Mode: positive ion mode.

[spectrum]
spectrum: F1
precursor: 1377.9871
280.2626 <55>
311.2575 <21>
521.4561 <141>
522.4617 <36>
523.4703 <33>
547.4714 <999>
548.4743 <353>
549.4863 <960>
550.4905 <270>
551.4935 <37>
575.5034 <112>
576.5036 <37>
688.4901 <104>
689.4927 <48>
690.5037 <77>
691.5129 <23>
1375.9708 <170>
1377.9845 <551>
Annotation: Unassigned. RT = 924 s

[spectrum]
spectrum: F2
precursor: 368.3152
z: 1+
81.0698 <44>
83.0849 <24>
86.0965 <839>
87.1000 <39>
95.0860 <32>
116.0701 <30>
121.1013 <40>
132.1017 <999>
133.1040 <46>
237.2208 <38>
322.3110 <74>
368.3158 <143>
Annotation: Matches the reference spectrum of FA 16:1 amide of leucine: C22H41NO3, ion [M+H]+. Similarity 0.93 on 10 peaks. RT = 936 s

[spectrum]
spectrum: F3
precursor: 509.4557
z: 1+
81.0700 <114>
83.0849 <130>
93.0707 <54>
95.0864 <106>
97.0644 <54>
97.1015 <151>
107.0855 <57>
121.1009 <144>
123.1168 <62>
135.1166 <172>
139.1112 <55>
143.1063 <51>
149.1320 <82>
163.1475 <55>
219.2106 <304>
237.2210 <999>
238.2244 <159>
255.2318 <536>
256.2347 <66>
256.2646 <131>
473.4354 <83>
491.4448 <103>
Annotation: The ion is C32H61O4+. (p = 1.00). RT = 933 s

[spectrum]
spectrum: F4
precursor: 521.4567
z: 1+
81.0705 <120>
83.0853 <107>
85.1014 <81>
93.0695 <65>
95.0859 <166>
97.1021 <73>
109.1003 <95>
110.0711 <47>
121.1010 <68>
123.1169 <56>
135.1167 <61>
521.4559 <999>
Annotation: The ion is C33H61O4+. Likely class: Glycerolipids. (p = 1.00). RT = 936 s

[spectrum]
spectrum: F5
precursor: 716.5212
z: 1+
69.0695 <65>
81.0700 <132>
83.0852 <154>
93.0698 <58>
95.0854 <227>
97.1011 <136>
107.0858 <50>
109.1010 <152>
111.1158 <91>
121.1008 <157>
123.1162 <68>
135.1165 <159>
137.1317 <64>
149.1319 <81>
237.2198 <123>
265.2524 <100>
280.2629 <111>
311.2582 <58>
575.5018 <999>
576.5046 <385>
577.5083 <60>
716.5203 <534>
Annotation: Lipid: PE 34:2 (C39H74NO8P, [M+H]+). RT = 930 s

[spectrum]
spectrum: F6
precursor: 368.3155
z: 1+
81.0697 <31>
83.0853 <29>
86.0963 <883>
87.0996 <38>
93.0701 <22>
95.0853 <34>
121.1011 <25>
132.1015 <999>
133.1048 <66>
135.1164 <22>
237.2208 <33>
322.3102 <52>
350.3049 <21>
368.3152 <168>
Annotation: The ion is C22H42NO3+. Likely class: Carboxylic acids and derivatives. (p = 1.00). RT = 938 s

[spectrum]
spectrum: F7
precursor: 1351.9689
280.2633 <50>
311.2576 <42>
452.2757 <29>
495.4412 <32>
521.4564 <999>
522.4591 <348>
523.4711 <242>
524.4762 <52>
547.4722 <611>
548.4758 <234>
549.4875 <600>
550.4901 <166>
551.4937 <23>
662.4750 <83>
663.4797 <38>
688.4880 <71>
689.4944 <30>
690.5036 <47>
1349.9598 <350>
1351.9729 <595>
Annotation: No confident match or formula. RT = 936 s

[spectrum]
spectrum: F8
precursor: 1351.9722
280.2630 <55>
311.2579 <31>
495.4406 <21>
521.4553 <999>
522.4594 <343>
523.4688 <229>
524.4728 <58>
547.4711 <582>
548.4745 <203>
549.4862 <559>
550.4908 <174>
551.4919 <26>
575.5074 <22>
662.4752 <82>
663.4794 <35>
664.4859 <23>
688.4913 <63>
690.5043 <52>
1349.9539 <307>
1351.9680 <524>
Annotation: No confident match or formula. RT = 928 s

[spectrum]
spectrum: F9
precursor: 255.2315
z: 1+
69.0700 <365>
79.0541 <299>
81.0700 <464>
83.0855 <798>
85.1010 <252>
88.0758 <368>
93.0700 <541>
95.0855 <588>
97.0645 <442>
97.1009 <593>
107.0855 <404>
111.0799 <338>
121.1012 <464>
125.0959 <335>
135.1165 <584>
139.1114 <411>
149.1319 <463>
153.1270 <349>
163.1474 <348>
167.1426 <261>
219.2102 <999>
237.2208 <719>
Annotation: The ion is C16H31O2+. (p = 1.00). RT = 940 s

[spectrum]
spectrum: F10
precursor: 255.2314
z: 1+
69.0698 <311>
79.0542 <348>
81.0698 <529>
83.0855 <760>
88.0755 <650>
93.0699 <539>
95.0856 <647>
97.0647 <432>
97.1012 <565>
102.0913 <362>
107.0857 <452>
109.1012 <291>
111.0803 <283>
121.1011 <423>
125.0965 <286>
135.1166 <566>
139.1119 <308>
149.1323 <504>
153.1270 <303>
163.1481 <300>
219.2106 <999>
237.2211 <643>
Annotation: The ion is C16H31O2+. (p = 1.00). RT = 937 s

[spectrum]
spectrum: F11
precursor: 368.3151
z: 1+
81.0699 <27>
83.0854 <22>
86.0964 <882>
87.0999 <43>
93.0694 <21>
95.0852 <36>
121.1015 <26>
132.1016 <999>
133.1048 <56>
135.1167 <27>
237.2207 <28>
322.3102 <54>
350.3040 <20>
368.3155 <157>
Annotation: The ion is C22H42NO3+. Likely class: Carboxylic acids and derivatives. (p = 1.00). RT = 937 s

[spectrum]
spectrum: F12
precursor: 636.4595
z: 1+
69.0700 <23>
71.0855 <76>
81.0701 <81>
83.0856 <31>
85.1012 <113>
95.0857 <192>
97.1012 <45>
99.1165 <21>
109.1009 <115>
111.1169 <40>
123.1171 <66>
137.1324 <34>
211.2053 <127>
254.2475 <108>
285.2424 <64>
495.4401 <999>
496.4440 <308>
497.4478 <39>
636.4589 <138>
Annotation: phosphatidylethanolamine; PE 28:0; C33H66NO8P; [M+H]+. RT = 933 s

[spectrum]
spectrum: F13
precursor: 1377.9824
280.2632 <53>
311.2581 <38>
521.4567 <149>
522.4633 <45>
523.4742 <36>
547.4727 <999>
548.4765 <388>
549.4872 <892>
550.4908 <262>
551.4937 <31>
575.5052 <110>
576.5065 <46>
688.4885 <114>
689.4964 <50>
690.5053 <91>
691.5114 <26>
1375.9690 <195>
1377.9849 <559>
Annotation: No annotation. RT = 936 s

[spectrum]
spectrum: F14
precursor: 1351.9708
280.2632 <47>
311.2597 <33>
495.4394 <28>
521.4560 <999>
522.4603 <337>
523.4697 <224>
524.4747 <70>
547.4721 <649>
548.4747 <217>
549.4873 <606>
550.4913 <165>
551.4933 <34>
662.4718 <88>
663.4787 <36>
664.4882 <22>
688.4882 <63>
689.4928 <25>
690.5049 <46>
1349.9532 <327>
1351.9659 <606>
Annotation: Not annotated. RT = 925 s

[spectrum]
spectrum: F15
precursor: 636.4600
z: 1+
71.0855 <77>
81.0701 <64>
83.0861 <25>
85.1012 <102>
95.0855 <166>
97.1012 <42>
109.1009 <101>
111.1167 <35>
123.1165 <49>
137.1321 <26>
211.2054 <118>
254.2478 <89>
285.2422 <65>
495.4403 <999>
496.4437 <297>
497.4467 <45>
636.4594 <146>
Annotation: Level 3: PE 28:0 | C33H66NO8P | [M+H]+. RT = 936 s

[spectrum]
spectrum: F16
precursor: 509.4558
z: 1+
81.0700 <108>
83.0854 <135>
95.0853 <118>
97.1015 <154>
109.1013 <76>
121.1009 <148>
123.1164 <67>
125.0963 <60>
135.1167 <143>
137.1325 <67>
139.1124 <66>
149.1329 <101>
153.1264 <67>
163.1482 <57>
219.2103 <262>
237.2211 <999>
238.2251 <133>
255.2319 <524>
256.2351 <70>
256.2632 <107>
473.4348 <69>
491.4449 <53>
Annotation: The ion is C32H61O4+. (p = 1.00). RT = 934 s

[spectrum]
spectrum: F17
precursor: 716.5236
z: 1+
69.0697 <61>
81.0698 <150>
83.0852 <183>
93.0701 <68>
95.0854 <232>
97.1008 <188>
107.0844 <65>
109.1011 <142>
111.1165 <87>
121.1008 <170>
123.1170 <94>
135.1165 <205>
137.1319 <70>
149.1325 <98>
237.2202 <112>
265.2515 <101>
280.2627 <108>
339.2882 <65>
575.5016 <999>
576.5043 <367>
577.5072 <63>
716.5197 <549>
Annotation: Level 3: PE 34:2 | C39H74NO8P | [M+H]+. RT = 928 s

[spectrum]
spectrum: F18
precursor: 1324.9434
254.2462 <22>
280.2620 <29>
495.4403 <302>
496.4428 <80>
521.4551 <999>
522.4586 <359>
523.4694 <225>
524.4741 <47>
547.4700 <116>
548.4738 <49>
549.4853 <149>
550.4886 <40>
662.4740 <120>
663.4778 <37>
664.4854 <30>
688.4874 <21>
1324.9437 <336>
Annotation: No confident match or formula. RT = 932 s

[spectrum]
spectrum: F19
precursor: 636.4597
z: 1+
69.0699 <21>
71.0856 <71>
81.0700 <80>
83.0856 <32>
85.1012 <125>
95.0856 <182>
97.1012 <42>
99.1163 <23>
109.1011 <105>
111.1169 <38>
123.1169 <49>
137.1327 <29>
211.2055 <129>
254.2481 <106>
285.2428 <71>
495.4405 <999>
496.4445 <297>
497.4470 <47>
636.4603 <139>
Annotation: [M+H]+ of PE 28:0, C33H66NO8P (rule-based lipid annotation). RT = 935 s

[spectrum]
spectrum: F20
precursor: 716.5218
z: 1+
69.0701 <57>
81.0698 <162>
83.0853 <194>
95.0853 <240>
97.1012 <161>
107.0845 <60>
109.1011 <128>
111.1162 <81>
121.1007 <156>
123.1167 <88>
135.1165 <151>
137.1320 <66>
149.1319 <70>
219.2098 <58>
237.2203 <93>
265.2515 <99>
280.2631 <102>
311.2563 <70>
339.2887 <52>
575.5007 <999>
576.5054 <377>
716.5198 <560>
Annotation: Fragments are those of a phosphatidylethanolamine. Mass fits PE 34:2, C39H74NO8P, as [M+H]+. RT = 929 s

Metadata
Listed for the study as a whole: Burkholderia thailandensis E264, Vibrio coralliilyticus, Pseudoalteromonas
Instrument: impact II
Material: bacterial culture from coral isolate
Extract: dried (lyophilized) material
Tags: microbeMAAST, Burkholderia, Virbrio
Repository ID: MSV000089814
